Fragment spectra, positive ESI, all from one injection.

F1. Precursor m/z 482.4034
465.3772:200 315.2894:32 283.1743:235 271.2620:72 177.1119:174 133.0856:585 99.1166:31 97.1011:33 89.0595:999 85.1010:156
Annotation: C25H56NO7+; most likely C25H52O7 as [M+NH4]+. No structure assigned. Likely class: Organooxygen compounds. Estimated probability 0.98. Retention 6.1 min.
Peak assignments: 85.1010 = C6H13+ | 283.1743 = C12H27O7+ | 465.3772 = C25H53O7+
Ranked candidates for C25H52O7 [M+NH4]+: CCCCCCCCCCCCCOCCOCCOCCOCCOCCOCCO, p=0.30 | CC(C)CCCCCCCCCCOCCOCCOCCOCCOCCOCCO, p=0.09 | other, p=0.61

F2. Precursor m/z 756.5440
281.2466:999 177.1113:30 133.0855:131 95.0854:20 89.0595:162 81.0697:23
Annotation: C38H78NO13+; most likely C38H74O13 as [M+NH4]+. No structure assigned. Estimated probability 0.95. Retention 6.1 min.
Peak assignments: 89.0595 = C4H9O2+ | 133.0855 = C6H13O3+ | 281.2466 = C18H33O2+
Ranked candidates for C38H74O13 [M+NH4]+: CCCCCCC=CCCCCCCCC(=O)OCCOCCOCCOCCOCCOCCOCCOCCOCCOCCOCCO (in silico), p=0.10 | CCCCCCC(O)CC=CCCCCCCCC(=O)OCCOCCOCCOCCOCCOCCOCCOCCOCCOCCO (in silico), p=0.03 | other, p=0.87

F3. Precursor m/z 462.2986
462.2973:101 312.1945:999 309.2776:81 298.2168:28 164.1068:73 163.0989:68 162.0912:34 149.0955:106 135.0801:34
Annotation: Best ion formula, uncertain: C30H40NO3+. Estimated probability 0.51. Retention 6.8 min.
Peak assignments: 149.0955 = C10H13O+ | 164.1068 = C10H14NO+ | 312.1945 = C20H26NO2+ | 462.2973 = C30H40NO3+ (precursor)

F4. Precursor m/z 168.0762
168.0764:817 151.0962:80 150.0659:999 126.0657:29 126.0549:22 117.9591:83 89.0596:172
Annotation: C7H10N3O2+; most likely C7H9N3O2 as [M+H]+. No structure assigned. Estimated probability 0.91. Retention 9.7 min.
Peak assignments: 150.0659 = C7H8N3O+ | 168.0764 = C7H10N3O2+ (precursor)
Ranked candidates for C7H9N3O2 [M+H]+: N-(6-methoxypyrimidin-4-yl)acetamide, COc1cc(NC(C)=O)ncn1, p=0.06 | CC(=O)c1c(N)nc(C)[nH]c1=O (in silico), p=0.04 | N-(2-methyl-6-oxo-1H-pyrimidin-4-yl)acetamide, CC(=O)Nc1cc(=O)[nH]c(C)n1 (in silico), p=0.03 | other, p=0.87

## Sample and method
Source: Homo sapiens
Mass spectrometer: Q Exactive
Preparation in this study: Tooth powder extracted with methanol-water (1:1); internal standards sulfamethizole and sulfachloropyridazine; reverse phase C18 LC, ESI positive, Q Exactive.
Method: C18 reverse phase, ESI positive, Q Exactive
Extract: methanol-water (1:1)
Material: tooth powder
Clinical group: no disease reported
Title: phase2 1000 teeth
MassIVE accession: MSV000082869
